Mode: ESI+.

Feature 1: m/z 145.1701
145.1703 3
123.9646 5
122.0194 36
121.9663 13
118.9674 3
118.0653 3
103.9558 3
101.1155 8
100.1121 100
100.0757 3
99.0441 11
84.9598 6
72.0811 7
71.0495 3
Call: Likely formula C8H20N2 ([M+H]+, ion C8H21N2+). Estimated probability 0.93. Retention 0.1 min.
Peak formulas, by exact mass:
  m/z 145.1703 precursor
  m/z 100.1121 C6H14N+ (C2H7N lost)
  m/z 72.0811 C4H10N+ (C4H11N lost)

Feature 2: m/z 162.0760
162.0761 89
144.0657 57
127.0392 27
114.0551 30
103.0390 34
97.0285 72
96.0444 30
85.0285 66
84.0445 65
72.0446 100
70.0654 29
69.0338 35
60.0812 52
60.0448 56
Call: Ion formula C6H12NO4+; adduct and structure open. Estimated probability 1.00. Retention 0.2 min.
Peak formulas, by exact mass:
  m/z 162.0761 precursor
  m/z 144.0657 C6H10NO3+ (H2O lost)
  m/z 127.0392 C6H7O3+ (H2O + NH3 lost)
  m/z 114.0551 C5H8NO2+ (CH4O2 lost)
  m/z 103.0390 C4H7O3+ (C2H5NO lost)
  m/z 97.0285 C5H5O2+ (CH7NO2 lost)
  m/z 96.0444 C5H6NO+ (CH6O3 lost)
  m/z 85.0285 C4H5O2+ (C2H7NO2 lost)
  m/z 84.0445 C4H6NO+ (C2H6O3 lost)
  m/z 72.0446 C3H6NO+ (C3H6O3 lost)
  m/z 70.0654 C4H8N+ (C2H4O4 lost)
  m/z 69.0338 C4H5O+ (C2H7NO3 lost)
  m/z 60.0812 C3H10N+ (C3H2O4 lost)
  m/z 60.0448 C2H6NO+ (C4H6O3 lost)

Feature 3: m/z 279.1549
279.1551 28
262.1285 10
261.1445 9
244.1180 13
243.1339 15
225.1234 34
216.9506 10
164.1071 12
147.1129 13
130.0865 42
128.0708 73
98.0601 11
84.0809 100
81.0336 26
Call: Likely formula C11H22N2O6 ([M+H]+, ion C11H23N2O6+). Class: Carboxylic acids and derivatives. Estimated probability 0.99. Retention 0.2 min.
Ranked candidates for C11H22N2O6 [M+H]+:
  NC(CCCCNCC(=O)C(O)C(O)CO)C(=O)O: 0.40
  NC(CCCCNCC1(O)OCC(O)C1O)C(=O)O: 0.23
  other: 0.37
Peak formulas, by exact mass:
  m/z 279.1551 precursor
  m/z 262.1285 C11H20NO6+ (NH3 lost)
  m/z 261.1445 C11H21N2O5+ (H2O lost)
  m/z 244.1180 C11H18NO5+ (H2O + NH3 lost)
  m/z 243.1339 C11H19N2O4+ (2 H2O lost)
  m/z 225.1234 C11H17N2O3+ (3 H2O lost)
  m/z 164.1071 C10H14NO+ (CH9NO5 lost)
  m/z 147.1129 C6H15N2O2+ (C5H8O4 lost)
  m/z 130.0865 C6H12NO2+ (C5H11NO4 lost)
  m/z 128.0708 C6H10NO2+ (C5H13NO4 lost)
  m/z 98.0601 C5H8NO+ (C6H15NO5 lost)
  m/z 84.0809 C5H10N+ (C6H13NO6 lost)
  m/z 81.0336 C5H5O+ (C6H18N2O5 lost)

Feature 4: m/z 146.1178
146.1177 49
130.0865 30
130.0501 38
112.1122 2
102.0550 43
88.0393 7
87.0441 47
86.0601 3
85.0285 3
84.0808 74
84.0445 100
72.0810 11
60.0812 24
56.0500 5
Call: Ion formula C7H16NO2+; adduct and structure open. Estimated probability 1.00. Retention 0.3 min.
Peak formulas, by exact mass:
  m/z 146.1177 precursor
  m/z 130.0865 C6H12NO2+ (CH4 lost)
  m/z 102.0550 C4H8NO2+ (C3H8 lost)
  m/z 88.0393 C3H6NO2+ (C4H10 lost)
  m/z 87.0441 C4H7O2+ (C3H9N lost)
  m/z 84.0808 C5H10N+ (C2H6O2 lost)
  m/z 84.0445 C4H6NO+ (C3H10O lost)
  m/z 72.0810 C4H10N+ (C3H6O2 lost)
  m/z 60.0812 C3H10N+ (C4H6O2 lost)
  m/z 56.0500 C3H6N+ (C4H10O2 lost)

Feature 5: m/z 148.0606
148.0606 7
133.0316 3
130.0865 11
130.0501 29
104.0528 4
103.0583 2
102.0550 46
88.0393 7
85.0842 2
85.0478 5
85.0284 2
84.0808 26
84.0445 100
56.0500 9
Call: Putatively glutamic acid (C5H9NO4, [M+H]+): NC(CCC(=O)O)C(=O)O. (Organic acids and derivatives > Carboxylic acids and derivatives). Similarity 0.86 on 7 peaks. Retention 0.3 min.
Peak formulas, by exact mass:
  m/z 148.0606 precursor
  m/z 130.0501 C5H8NO3+ (H2O lost)
  m/z 102.0550 C4H8NO2+ (CH2O2 lost)
  m/z 85.0284 C4H5O2+ (CH5NO2 lost)
  m/z 84.0445 C4H6NO+ (CH2O2 + H2O lost)
  m/z 56.0500 C3H6N+ (C2H4O4 lost)

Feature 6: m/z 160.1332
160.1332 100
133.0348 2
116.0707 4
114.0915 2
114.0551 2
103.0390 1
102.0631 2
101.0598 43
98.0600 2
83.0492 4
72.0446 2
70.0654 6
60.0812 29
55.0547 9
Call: Ion formula C8H18NO2+; adduct and structure open. Estimated probability 1.00. Retention 0.3 min.
Peak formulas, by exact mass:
  m/z 160.1332 precursor
  m/z 116.0707 C5H10NO2+ (C3H8 lost)
  m/z 114.0915 C6H12NO+ (C2H6O lost)
  m/z 101.0598 C5H9O2+ (C3H9N lost)
  m/z 98.0600 C5H8NO+ (C3H10O lost)
  m/z 83.0492 C5H7O+ (C3H11NO lost)
  m/z 70.0654 C4H8N+ (C4H10O2 lost)
  m/z 60.0812 C3H10N+ (C5H8O2 lost)
  m/z 55.0547 C4H7+ (C4H11NO2 lost)

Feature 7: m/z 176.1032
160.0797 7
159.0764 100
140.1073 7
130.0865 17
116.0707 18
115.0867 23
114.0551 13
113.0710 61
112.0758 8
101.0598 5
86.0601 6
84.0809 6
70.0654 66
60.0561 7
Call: Tentative: Citrulline (C6H13N3O3, [M+H]+), NC(=O)NCCCC(N)C(=O)O, or a close isomer. Retention 0.3 min.
Peak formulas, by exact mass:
  m/z 159.0764 C6H11N2O3+ (NH3 lost)
  m/z 116.0707 C5H10NO2+ (CH4N2O lost)
  m/z 115.0867 C5H11N2O+ (CH3NO2 lost)
  m/z 114.0551 C5H8NO2+ (CH6N2O lost)
  m/z 113.0710 C5H9N2O+ (CH5NO2 lost)
  m/z 86.0601 C4H8NO+ (C2H6N2O2 lost)
  m/z 70.0654 C4H8N+ (C2H6N2O3 lost)

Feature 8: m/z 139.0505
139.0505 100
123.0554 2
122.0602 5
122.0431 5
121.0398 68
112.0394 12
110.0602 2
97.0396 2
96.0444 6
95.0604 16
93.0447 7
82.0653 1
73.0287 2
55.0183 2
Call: Level 3: C6H6N2O2 | [M+H]+ | Urocanic acid or isomer | n1c[nH]cc1C=CC(=O)O. Belongs to Organoheterocyclic compounds > Azoles. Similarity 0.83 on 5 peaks. Retention 0.3 min.
Peak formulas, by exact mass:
  m/z 139.0505 precursor
  m/z 121.0398 C6H5N2O+ (H2O lost)
  m/z 97.0396 C4H5N2O+ (C2H2O lost)
  m/z 95.0604 C5H7N2+ (CO2 lost)
  m/z 93.0447 C5H5N2+ (CH2O2 lost)

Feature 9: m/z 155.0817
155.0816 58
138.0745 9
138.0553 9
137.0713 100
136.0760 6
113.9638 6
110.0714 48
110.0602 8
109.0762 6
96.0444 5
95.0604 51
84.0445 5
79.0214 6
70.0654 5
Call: Likely formula C7H10N2O2 ([M+H]+, ion C7H11N2O2+). Estimated probability 0.96. Retention 0.3 min.
Ranked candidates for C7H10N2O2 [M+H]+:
  3-(1-methylimidazol-4-yl)propanoic acid, Cn1cnc(CCC(=O)O)c1: 0.13
  other: 0.87
Peak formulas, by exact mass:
  m/z 155.0816 precursor
  m/z 138.0553 C7H8NO2+ (NH3 lost)
  m/z 137.0713 C7H9N2O+ (H2O lost)
  m/z 110.0602 C6H8NO+ (CH3NO lost)
  m/z 109.0762 C6H9N2+ (CH2O2 lost)
  m/z 96.0444 C5H6NO+ (C2H5NO lost)
  m/z 95.0604 C5H7N2+ (C2H4O2 lost)
  m/z 84.0445 C4H6NO+ (C3H5NO lost)
  m/z 70.0654 C4H8N+ (C3H3NO2 lost)

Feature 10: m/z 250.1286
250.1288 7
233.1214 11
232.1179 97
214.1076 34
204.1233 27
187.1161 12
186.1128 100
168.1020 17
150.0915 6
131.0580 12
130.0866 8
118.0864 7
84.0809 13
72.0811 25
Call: Likely formula C10H19NO6 ([M+H]+, ion C10H20NO6+). Class: Carboxylic acids and derivatives. Estimated probability 0.99. Retention 0.3 min.
Ranked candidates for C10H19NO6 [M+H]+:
  CC(C)C(NCC1(O)OCC(O)C1O)C(=O)O (in silico): 0.14
  CC(C)C(NCC(=O)C(O)C(O)CO)C(=O)O: 0.13
  O=C(O)CCCCNCC1(O)OCC(O)C1O: 0.04
  other: 0.69
Peak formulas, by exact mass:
  m/z 250.1288 precursor
  m/z 232.1179 C10H18NO5+ (H2O lost)
  m/z 214.1076 C10H16NO4+ (2 H2O lost)
  m/z 204.1233 C9H18NO4+ (CH2O2 lost)
  m/z 186.1128 C9H16NO3+ (CH2O2 + H2O lost)
  m/z 168.1020 C9H14NO2+ (CH6O4 lost)
  m/z 150.0915 C9H12NO+ (CH8O5 lost)
  m/z 130.0866 C6H12NO2+ (C4H8O4 lost)
  m/z 118.0864 C5H12NO2+ (C5H8O4 lost)
  m/z 84.0809 C5H10N+ (C5H10O6 lost)
  m/z 72.0811 C4H10N+ (C6H10O6 lost)

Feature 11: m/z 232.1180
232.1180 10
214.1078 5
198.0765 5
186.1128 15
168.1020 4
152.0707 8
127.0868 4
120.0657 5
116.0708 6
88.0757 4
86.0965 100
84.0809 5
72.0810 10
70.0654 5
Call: Ion formula C10H18NO5+; adduct and structure open. Estimated probability 1.00. Retention 0.3 min.
Peak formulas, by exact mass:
  m/z 232.1180 precursor
  m/z 214.1078 C10H16NO4+ (H2O lost)
  m/z 198.0765 C9H12NO4+ (CH6O lost)
  m/z 186.1128 C9H16NO3+ (CH2O2 lost)
  m/z 168.1020 C9H14NO2+ (CH2O2 + H2O lost)
  m/z 152.0707 C8H10NO2+ (C2H8O3 lost)
  m/z 120.0657 C4H10NO3+ (C6H8O2 lost)
  m/z 116.0708 C5H10NO2+ (C5H8O3 lost)
  m/z 88.0757 C4H10NO+ (C6H8O4 lost)
  m/z 86.0965 C5H12N+ (C5H6O5 lost)
  m/z 84.0809 C5H10N+ (C5H8O5 lost)
  m/z 72.0810 C4H10N+ (C6H8O5 lost)
  m/z 70.0654 C4H8N+ (C6H10O5 lost)

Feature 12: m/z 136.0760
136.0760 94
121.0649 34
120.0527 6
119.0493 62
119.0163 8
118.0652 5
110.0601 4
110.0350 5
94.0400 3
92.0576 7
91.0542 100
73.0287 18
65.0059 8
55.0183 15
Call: Ion formula C8H10NO+; adduct and structure open. Estimated probability 1.00. Retention 0.3 min.
Peak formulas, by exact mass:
  m/z 136.0760 precursor
  m/z 119.0493 C8H7O+ (NH3 lost)
  m/z 118.0652 C8H8N+ (H2O lost)
  m/z 91.0542 C7H7+ (CH3NO lost)
  m/z 55.0183 C3H3O+ (C5H7N lost)

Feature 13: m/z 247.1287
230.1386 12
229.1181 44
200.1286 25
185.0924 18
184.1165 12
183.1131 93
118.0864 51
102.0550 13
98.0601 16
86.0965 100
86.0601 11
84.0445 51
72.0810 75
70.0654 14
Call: Likely formula C10H18N2O5 ([M+H]+, ion C10H19N2O5+). Estimated probability 0.99. Retention 0.4 min.
Ranked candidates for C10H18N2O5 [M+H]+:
  H-glu-val-oh, CC(C)C(NC(=O)C(N)CCC(=O)O)C(=O)O: 0.49
  gamma-glutamylvaline, CC(C)C(NC(=O)CCC(N)C(=O)O)C(=O)O: 0.09
  other: 0.42
Peak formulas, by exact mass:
  m/z 229.1181 C10H17N2O4+ (H2O lost)
  m/z 185.0924 C8H13N2O3+ (C2H6O2 lost)
  m/z 183.1131 C9H15N2O2+ (CH2O2 + H2O lost)
  m/z 118.0864 C5H12NO2+ (C5H7NO3 lost)
  m/z 102.0550 C4H8NO2+ (C6H11NO3 lost)
  m/z 98.0601 C5H8NO+ (C5H11NO4 lost)
  m/z 86.0965 C5H12N+ (C5H7NO5 lost)
  m/z 86.0601 C4H8NO+ (C6H11NO4 lost)
  m/z 84.0445 C4H6NO+ (C6H13NO4 lost)
  m/z 72.0810 C4H10N+ (C6H9NO5 lost)
  m/z 70.0654 C4H8N+ (C6H11NO5 lost)

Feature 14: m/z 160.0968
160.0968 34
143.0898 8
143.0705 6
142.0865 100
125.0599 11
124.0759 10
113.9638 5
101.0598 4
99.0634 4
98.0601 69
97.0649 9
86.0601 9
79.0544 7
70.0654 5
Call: Likely formula C7H13NO3 ([M+H]+, ion C7H14NO3+). Estimated probability 0.98. Retention 0.4 min.
Ranked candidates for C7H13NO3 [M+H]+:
  1-(2,3-dihydroxypropyl)pyrrolidin-2-one, O=C1CCCN1CC(O)CO (in silico): 0.19
  other: 0.81
Peak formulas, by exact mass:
  m/z 160.0968 precursor
  m/z 143.0705 C7H11O3+ (NH3 lost)
  m/z 142.0865 C7H12NO2+ (H2O lost)
  m/z 125.0599 C7H9O2+ (H2O + NH3 lost)
  m/z 124.0759 C7H10NO+ (2 H2O lost)
  m/z 98.0601 C5H8NO+ (C2H6O2 lost)
  m/z 97.0649 C6H9O+ (CH5NO2 lost)
  m/z 86.0601 C4H8NO+ (C3H6O2 lost)
  m/z 79.0544 C6H7+ (CH7NO3 lost)
  m/z 70.0654 C4H8N+ (C3H6O3 lost)

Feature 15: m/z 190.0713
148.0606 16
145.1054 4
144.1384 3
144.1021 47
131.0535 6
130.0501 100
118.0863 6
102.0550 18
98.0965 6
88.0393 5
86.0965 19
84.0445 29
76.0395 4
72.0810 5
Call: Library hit: N-acetyl-dl-glutamic acid; C7H11NO5; [M+H]+; CC(=O)NC(CCC(=O)O)C(=O)O. Regioisomers cannot be ruled out by MS2. Retention 0.4 min.
Peak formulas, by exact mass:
  m/z 148.0606 C5H10NO4+ (C2H2O lost)
  m/z 130.0501 C5H8NO3+ from *CC(NC(C)=O)C(=O)O
  m/z 118.0863 C5H12NO2+ (C2O3 lost)
  m/z 102.0550 C4H8NO2+ (C3H4O3 lost)
  m/z 88.0393 C3H6NO2+ (C4H6O3 lost)
  m/z 84.0445 C4H6NO+ (C3H6O4 lost)
  m/z 72.0810 C4H10N+ (C3H2O5 lost)

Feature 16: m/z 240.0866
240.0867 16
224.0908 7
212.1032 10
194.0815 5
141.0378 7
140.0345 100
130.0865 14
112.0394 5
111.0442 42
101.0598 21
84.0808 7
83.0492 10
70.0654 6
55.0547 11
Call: Likely formula C11H13NO5 ([M+H]+, ion C11H14NO5+). Estimated probability 0.93. Retention 0.4 min.
Peak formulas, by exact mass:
  m/z 240.0867 precursor
  m/z 194.0815 C10H12NO3+ (CH2O2 lost)
  m/z 140.0345 C6H6NO3+ (C5H8O2 lost)
  m/z 112.0394 C5H6NO2+ (C6H8O3 lost)
  m/z 111.0442 C6H7O2+ (C5H7NO3 lost)
  m/z 101.0598 C5H9O2+ (C6H5NO3 lost)
  m/z 84.0808 C5H10N+ (C6H4O5 lost)
  m/z 83.0492 C5H7O+ (C6H7NO4 lost)
  m/z 70.0654 C4H8N+ (C7H6O5 lost)
  m/z 55.0547 C4H7+ (C7H7NO5 lost)

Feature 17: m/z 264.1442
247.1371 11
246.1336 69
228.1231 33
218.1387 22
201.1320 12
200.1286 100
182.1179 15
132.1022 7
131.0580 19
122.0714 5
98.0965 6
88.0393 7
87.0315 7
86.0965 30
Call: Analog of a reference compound (CC(C)(C)C(N)C(=O)OCC(=O)C(O)C(O)C(O)CO); mass difference -30.0106, -CH2O. Likely C11H21NO6, observed as [M+H]+. The link is tentative. Retention 0.4 min.
Peak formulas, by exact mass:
  m/z 246.1336 C11H20NO5+ (H2O lost)
  m/z 228.1231 C11H18NO4+ (2 H2O lost)
  m/z 218.1387 C10H20NO4+ (CH2O2 lost)
  m/z 200.1286 C10H18NO3+ (CH2O2 + H2O lost)
  m/z 182.1179 C10H16NO2+ (CH6O4 lost)
  m/z 132.1022 C6H14NO2+ (C5H8O4 lost)
  m/z 98.0965 C6H12N+ (C5H10O6 lost)
  m/z 86.0965 C5H12N+ (C6H10O6 lost)

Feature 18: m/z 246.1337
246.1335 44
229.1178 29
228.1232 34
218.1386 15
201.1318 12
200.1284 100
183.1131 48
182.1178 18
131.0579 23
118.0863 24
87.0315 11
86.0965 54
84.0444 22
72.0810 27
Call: Ion formula C11H20NO5+; adduct and structure open. Class: Carboxylic acids and derivatives. Estimated probability 0.95. Retention 0.4 min.
Peak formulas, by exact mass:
  m/z 246.1335 precursor
  m/z 228.1232 C11H18NO4+ (H2O lost)
  m/z 218.1386 C10H20NO4+ (CO lost)
  m/z 200.1284 C10H18NO3+ (CH2O2 lost)
  m/z 182.1178 C10H16NO2+ (CH2O2 + H2O lost)
  m/z 118.0863 C5H12NO2+ (C6H8O3 lost)
  m/z 86.0965 C5H12N+ (C6H8O5 lost)
  m/z 84.0444 C4H6NO+ (C7H14O4 lost)
  m/z 72.0810 C4H10N+ (C7H10O5 lost)

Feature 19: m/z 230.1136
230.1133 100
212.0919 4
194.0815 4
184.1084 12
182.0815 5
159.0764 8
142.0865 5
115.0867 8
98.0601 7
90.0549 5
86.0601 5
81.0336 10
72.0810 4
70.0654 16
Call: Likely formula C9H15N3O4 ([M+H]+, ion C9H16N3O4+). Estimated probability 0.86. Retention 0.4 min.
Peak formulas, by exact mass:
  m/z 230.1133 precursor
  m/z 184.1084 C8H14N3O2+ (CH2O2 lost)
  m/z 159.0764 C6H11N2O3+ (C3H5NO lost)
  m/z 142.0865 C7H12NO2+ (C2H4N2O2 lost)
  m/z 115.0867 C5H11N2O+ (C4H5NO3 lost)
  m/z 98.0601 C5H8NO+ (C4H8N2O3 lost)
  m/z 90.0549 C3H8NO2+ (C6H8N2O2 lost)
  m/z 86.0601 C4H8NO+ (C5H8N2O3 lost)
  m/z 81.0336 C5H5O+ (C4H11N3O3 lost)
  m/z 72.0810 C4H10N+ (C5H6N2O4 lost)
  m/z 70.0654 C4H8N+ (C5H8N2O4 lost)

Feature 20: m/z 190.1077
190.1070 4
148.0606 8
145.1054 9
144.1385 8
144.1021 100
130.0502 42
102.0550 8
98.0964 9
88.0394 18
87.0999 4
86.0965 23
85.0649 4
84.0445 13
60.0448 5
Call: Ion formula C8H16NO4+; adduct and structure open. Estimated probability 1.00. Retention 0.4 min.
Peak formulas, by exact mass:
  m/z 190.1070 precursor
  m/z 148.0606 C5H10NO4+ (C3H6 lost)
  m/z 144.1021 C7H14NO2+ (CH2O2 lost)
  m/z 130.0502 C5H8NO3+ (C3H8O lost)
  m/z 102.0550 C4H8NO2+ (C4H8O2 lost)
  m/z 98.0964 C6H12N+ (C2H4O4 lost)
  m/z 88.0394 C3H6NO2+ (C5H10O2 lost)
  m/z 86.0965 C5H12N+ (C3H4O4 lost)
  m/z 85.0649 C5H9O+ (C3H7NO3 lost)
  m/z 84.0445 C4H6NO+ (C4H10O3 lost)
  m/z 60.0448 C2H6NO+ (C6H10O3 lost)

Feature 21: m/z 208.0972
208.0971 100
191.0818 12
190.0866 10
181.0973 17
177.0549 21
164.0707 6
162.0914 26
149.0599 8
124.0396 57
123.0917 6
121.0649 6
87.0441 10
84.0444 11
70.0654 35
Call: Ion formula C11H14NO3+; adduct and structure open. Estimated probability 0.98. Retention 0.4 min.
Peak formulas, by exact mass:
  m/z 208.0971 precursor
  m/z 190.0866 C11H12NO2+ (H2O lost)
  m/z 177.0549 C10H9O3+ (CH5N lost)
  m/z 164.0707 C9H10NO2+ (C2H4O lost)
  m/z 162.0914 C10H12NO+ (CH2O2 lost)
  m/z 149.0599 C9H9O2+ (C2H5NO lost)
  m/z 124.0396 C6H6NO2+ (C5H8O lost)
  m/z 121.0649 C8H9O+ (C3H5NO2 lost)
  m/z 87.0441 C4H7O2+ (C7H7NO lost)
  m/z 84.0444 C4H6NO+ (C7H8O2 lost)
  m/z 70.0654 C4H8N+ (C7H6O3 lost)

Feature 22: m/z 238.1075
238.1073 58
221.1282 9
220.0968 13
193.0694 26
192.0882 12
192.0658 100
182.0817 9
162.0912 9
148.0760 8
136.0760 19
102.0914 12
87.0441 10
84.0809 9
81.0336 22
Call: Likely formula C12H15NO4 ([M+H]+, ion C12H16NO4+). Estimated probability 0.86. Retention 0.5 min.
Ranked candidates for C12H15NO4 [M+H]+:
  3-(4-hydroxyphenyl)-2-(propanoylamino)propanoic acid, CCC(=O)NC(Cc1ccc(O)cc1)C(=O)O: 0.22
  other: 0.78
Peak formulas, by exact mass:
  m/z 238.1073 precursor
  m/z 220.0968 C12H14NO3+ (H2O lost)
  m/z 192.0658 C10H10NO3+ (C2H6O lost)
  m/z 182.0817 C9H12NO3+ (C3H4O lost)
  m/z 162.0912 C10H12NO+ (C2H4O3 lost)
  m/z 148.0760 C9H10NO+ (C3H6O3 lost)
  m/z 136.0760 C8H10NO+ (C4H6O3 lost)
  m/z 102.0914 C5H12NO+ (C7H4O3 lost)
  m/z 87.0441 C4H7O2+ (C8H9NO2 lost)
  m/z 84.0809 C5H10N+ (C7H6O4 lost)
  m/z 81.0336 C5H5O+ (C7H11NO3 lost)

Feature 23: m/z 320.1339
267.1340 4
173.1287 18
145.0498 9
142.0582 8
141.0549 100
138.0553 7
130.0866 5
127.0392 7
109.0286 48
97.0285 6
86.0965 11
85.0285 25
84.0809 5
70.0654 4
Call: Likely formula C13H18O8 ([M+NH4]+, ion C13H22NO8+). Class: Organooxygen compounds. Estimated probability 1.00. Retention 0.5 min.
Ranked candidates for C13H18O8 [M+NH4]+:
  COc1c(O)cccc1OC1OC(CO)C(O)C(O)C1O: 0.08
  Methoxybenzenediol + O-Hex, COc1cc(O)ccc1OC1OC(CO)C(O)C(O)C1O: 0.06
  COc1cc(O)cc(OC2OC(CO)C(O)C(O)C2O)c1: 0.03
  other: 0.83
Peak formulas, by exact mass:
  m/z 145.0498 C6H9O4+ (C7H13NO4 lost)
  m/z 141.0549 C7H9O3+ (C6H13NO5 lost)
  m/z 127.0392 C6H7O3+ (C7H15NO5 lost)
  m/z 109.0286 C6H5O2+
  m/z 97.0285 C5H5O2+
  m/z 85.0285 C4H5O2+

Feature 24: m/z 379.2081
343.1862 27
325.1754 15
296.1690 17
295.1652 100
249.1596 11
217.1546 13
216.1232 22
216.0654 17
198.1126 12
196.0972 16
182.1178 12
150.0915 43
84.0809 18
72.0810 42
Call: Likely formula C16H30N2O8 ([M+H]+, ion C16H31N2O8+). Estimated probability 0.98. Retention 0.5 min.
Ranked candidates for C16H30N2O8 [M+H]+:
  CC(C)C(NC(=O)C(NCC(=O)C(O)C(O)C(O)CO)C(C)C)C(=O)O (in silico): 0.12
  CC(C)C(NC(=O)C(NCC1(O)OC(CO)C(O)C1O)C(C)C)C(=O)O (in silico): 0.04
  other: 0.84
Peak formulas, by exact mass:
  m/z 343.1862 C16H27N2O6+ (2 H2O lost)
  m/z 325.1754 C16H25N2O5+ (3 H2O lost)
  m/z 295.1652 C15H23N2O4+ (CH8O4 lost)
  m/z 249.1596 C14H21N2O2+ (C2H10O6 lost)
  m/z 217.1546 C10H21N2O3+ (C6H10O5 lost)
  m/z 216.1232 C10H18NO4+ (C6H13NO4 lost)
  m/z 198.1126 C10H16NO3+ (C6H15NO5 lost)
  m/z 196.0972 C10H14NO3+ (C6H17NO5 lost)
  m/z 182.1178 C10H16NO2+ (C6H15NO6 lost)
  m/z 150.0915 C9H12NO+
  m/z 84.0809 C5H10N+
  m/z 72.0810 C4H10N+

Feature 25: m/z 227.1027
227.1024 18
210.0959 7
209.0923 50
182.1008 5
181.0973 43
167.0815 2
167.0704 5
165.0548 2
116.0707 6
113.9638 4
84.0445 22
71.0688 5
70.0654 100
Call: Ion formula C10H15N2O4+; adduct and structure open. Class: Carboxylic acids and derivatives. Estimated probability 1.00. Retention 0.5 min.
Peak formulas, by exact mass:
  m/z 227.1024 precursor
  m/z 209.0923 C10H13N2O3+ (H2O lost)
  m/z 181.0973 C9H13N2O2+ (CH2O2 lost)
  m/z 167.0704 C9H11O3+ (CH4N2O lost)
  m/z 116.0707 C5H10NO2+ (C5H5NO2 lost)
  m/z 84.0445 C4H6NO+ (C6H9NO3 lost)
  m/z 70.0654 C4H8N+ (C6H7NO4 lost)

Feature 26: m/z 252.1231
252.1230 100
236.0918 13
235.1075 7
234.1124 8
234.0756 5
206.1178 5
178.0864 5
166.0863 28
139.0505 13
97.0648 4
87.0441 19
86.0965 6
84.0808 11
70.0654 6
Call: Likely formula C13H17NO4 ([M+H]+, ion C13H18NO4+). Estimated probability 0.84. Retention 0.5 min.
Peak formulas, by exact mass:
  m/z 252.1230 precursor
  m/z 236.0918 C12H14NO4+ (CH4 lost)
  m/z 234.1124 C13H16NO3+ (H2O lost)
  m/z 206.1178 C12H16NO2+ (CH2O2 lost)
  m/z 178.0864 C10H12NO2+ (C3H6O2 lost)
  m/z 166.0863 C9H12NO2+ (C4H6O2 lost)
  m/z 97.0648 C6H9O+ (C7H9NO3 lost)
  m/z 87.0441 C4H7O2+ (C9H11NO2 lost)
  m/z 86.0965 C5H12N+ (C8H6O4 lost)
  m/z 84.0808 C5H10N+ (C8H8O4 lost)
  m/z 70.0654 C4H8N+ (C9H10O4 lost)

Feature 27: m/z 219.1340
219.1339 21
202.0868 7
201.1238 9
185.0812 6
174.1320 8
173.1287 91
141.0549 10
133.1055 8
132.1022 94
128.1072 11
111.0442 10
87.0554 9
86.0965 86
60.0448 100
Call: Likely formula C9H18N2O4 ([M+H]+, ion C9H19N2O4+). Class: Carboxylic acids and derivatives. Estimated probability 0.98. Retention 0.5 min.
Ranked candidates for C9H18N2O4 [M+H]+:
  Ser-Ile, CCC(C)C(NC(=O)C(N)CO)C(=O)O: 0.06
  Serylleucine, CC(C)CC(NC(=O)C(N)CO)C(=O)O: 0.05
  other: 0.89
Peak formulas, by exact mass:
  m/z 219.1339 precursor
  m/z 201.1238 C9H17N2O3+ (H2O lost)
  m/z 173.1287 C8H17N2O2+ (CH2O2 lost)
  m/z 141.0549 C7H9O3+ (C2H10N2O lost)
  m/z 132.1022 C6H14NO2+ (C3H5NO2 lost)
  m/z 128.1072 C7H14NO+ (C2H5NO3 lost)
  m/z 111.0442 C6H7O2+ (C3H12N2O2 lost)
  m/z 87.0554 C3H7N2O+ (C6H12O3 lost)
  m/z 86.0965 C5H12N+ (C4H7NO4 lost)
  m/z 60.0448 C2H6NO+ (C7H13NO3 lost)

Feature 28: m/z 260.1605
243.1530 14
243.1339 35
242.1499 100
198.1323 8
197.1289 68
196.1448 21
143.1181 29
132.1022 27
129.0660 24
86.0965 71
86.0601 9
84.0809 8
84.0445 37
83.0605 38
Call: Likely formula C11H21N3O4 ([M+H]+, ion C11H22N3O4+). Estimated probability 0.99. Retention 0.5 min.
Ranked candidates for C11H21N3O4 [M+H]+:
  Gln-Ile, CCC(C)C(NC(=O)C(N)CCC(N)=O)C(=O)O: 0.10
  Gln-Leu, CC(C)CC(NC(=O)C(N)CCC(N)=O)C(=O)O: 0.06
  other: 0.84
Peak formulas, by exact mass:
  m/z 243.1339 C11H19N2O4+ (NH3 lost)
  m/z 242.1499 C11H20N3O3+ (H2O lost)
  m/z 197.1289 C10H17N2O2+ (CH5NO2 lost)
  m/z 196.1448 C10H18N3O+ (CH2O2 + H2O lost)
  m/z 143.1181 C7H15N2O+ (C4H7NO3 lost)
  m/z 132.1022 C6H14NO2+ (C5H8N2O2 lost)
  m/z 129.0660 C5H9N2O2+ (C6H13NO2 lost)
  m/z 86.0965 C5H12N+ (C6H10N2O4 lost)
  m/z 86.0601 C4H8NO+ (C7H14N2O3 lost)
  m/z 84.0809 C5H10N+ (C6H12N2O4 lost)
  m/z 84.0445 C4H6NO+ (C7H16N2O3 lost)
  m/z 83.0605 C4H7N2+ (C7H15NO4 lost)

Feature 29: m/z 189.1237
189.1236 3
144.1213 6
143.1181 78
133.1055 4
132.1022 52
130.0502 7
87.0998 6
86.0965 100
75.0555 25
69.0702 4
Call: Likely formula C8H16N2O3 ([M+H]+, ion C8H17N2O3+). Class: Carboxylic acids and derivatives. Estimated probability 0.96. Retention 0.5 min.
Ranked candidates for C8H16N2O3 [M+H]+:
  Gly-Ile, CCC(C)C(NC(=O)CN)C(=O)O: 0.15
  Gly-Leu, CC(C)CC(NC(=O)CN)C(=O)O: 0.12
  other: 0.73
Peak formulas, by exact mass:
  m/z 189.1236 precursor
  m/z 143.1181 C7H15N2O+ (CH2O2 lost)
  m/z 132.1022 C6H14NO2+ (C2H3NO lost)
  m/z 130.0502 C5H8NO3+ (C3H9N lost)
  m/z 86.0965 C5H12N+ (C3H5NO3 lost)
  m/z 75.0555 C2H7N2O+ (C6H10O2 lost)
  m/z 69.0702 C5H9+ (C3H8N2O3 lost)

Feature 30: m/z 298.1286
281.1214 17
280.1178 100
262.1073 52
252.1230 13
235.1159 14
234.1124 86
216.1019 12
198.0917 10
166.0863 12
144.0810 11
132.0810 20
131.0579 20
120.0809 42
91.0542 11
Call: Level 3: related to the [M+H]+ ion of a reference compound, O=CC(NC(Cc1ccccc1)C(=O)O)C(O)C(O)C(O)CO, with -CH2O (-30.0106 Da). Ion C14H20NO6+, neutral C14H19NO6. The scaffold is a hypothesis. Retention 0.6 min.
Peak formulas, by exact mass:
  m/z 280.1178 C14H18NO5+ (H2O lost)
  m/z 262.1073 C14H16NO4+ (2 H2O lost)
  m/z 252.1230 C13H18NO4+ (CH2O2 lost)
  m/z 234.1124 C13H16NO3+ (CH2O2 + H2O lost)
  m/z 216.1019 C13H14NO2+ (CH6O4 lost)
  m/z 198.0917 C13H12NO+ (CH8O5 lost)
  m/z 166.0863 C9H12NO2+ (C5H8O4 lost)
  m/z 144.0810 C10H10N+ (C4H10O6 lost)
  m/z 132.0810 C9H10N+ (C5H10O6 lost)
  m/z 120.0809 C8H10N+ (C6H10O6 lost)
  m/z 91.0542 C7H7+

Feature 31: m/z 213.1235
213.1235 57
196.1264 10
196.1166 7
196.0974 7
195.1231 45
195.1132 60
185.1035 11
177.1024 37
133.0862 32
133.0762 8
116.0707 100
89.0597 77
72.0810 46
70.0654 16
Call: Likely formula C10H16N2O3 ([M+H]+, ion C10H17N2O3+). Estimated probability 0.94. Retention 0.6 min.
Ranked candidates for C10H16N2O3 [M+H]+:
  OCCc1cnc(CCO)c(CCO)n1 (in silico): 0.16
  other: 0.84
Peak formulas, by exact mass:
  m/z 213.1235 precursor
  m/z 196.0974 C10H14NO3+ (NH3 lost)
  m/z 195.1132 C10H15N2O2+ (H2O lost)
  m/z 177.1024 C10H13N2O+ (2 H2O lost)
  m/z 133.0862 C6H13O3+ (C4H4N2 lost)
  m/z 133.0762 C8H9N2+ (C2H8O3 lost)
  m/z 116.0707 C5H10NO2+ (C5H7NO lost)
  m/z 89.0597 C4H9O2+ (C6H8N2O lost)
  m/z 72.0810 C4H10N+ (C6H7NO3 lost)
  m/z 70.0654 C4H8N+ (C6H9NO3 lost)

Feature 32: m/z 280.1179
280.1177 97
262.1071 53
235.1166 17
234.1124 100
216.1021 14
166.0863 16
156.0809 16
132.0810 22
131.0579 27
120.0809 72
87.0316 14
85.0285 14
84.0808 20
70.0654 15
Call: Ion formula C14H18NO5+; adduct and structure open. Class: Carboxylic acids and derivatives. Estimated probability 0.99. Retention 0.6 min.
Peak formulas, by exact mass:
  m/z 280.1177 precursor
  m/z 262.1071 C14H16NO4+ (H2O lost)
  m/z 234.1124 C13H16NO3+ (CH2O2 lost)
  m/z 216.1021 C13H14NO2+ (CH2O2 + H2O lost)
  m/z 166.0863 C9H12NO2+ (C5H6O3 lost)
  m/z 156.0809 C11H10N+ (C3H8O5 lost)
  m/z 132.0810 C9H10N+ (C5H8O5 lost)
  m/z 120.0809 C8H10N+ (C6H8O5 lost)
  m/z 85.0285 C4H5O2+ (C10H13NO3 lost)
  m/z 84.0808 C5H10N+ (C9H8O5 lost)
  m/z 70.0654 C4H8N+

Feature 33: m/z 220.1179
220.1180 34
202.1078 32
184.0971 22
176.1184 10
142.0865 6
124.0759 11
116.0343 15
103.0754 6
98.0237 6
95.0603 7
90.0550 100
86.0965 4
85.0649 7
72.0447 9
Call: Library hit: pantothenic acid; C9H17NO5; [M+H]+; CC(C)(CO)C(O)C(=O)NCCC(=O)O. Isomers are not excluded. Retention 0.6 min.
Peak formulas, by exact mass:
  m/z 220.1180 precursor
  m/z 202.1078 C9H16NO4+ (H2O lost)
  m/z 184.0971 C9H14NO3+ (2 H2O lost)
  m/z 142.0865 C7H12NO2+ (C2H6O3 lost)
  m/z 124.0759 C7H10NO+ (C2H8O4 lost)
  m/z 116.0343 C4H6NO3+ from *C(=O)NCCC(=O)O
  m/z 103.0754 C5H11O2+ from *C(O)C(C)(C)CO
  m/z 98.0237 C4H4NO2+ (C5H14O3 lost)
  m/z 90.0550 C3H8NO2+ (C6H10O3 lost)
  m/z 86.0965 C5H12N+ (C4H6O5 lost)
  m/z 85.0649 C5H9O+ (C4H9NO4 lost)
  m/z 72.0447 C3H6NO+ (C6H12O4 lost)
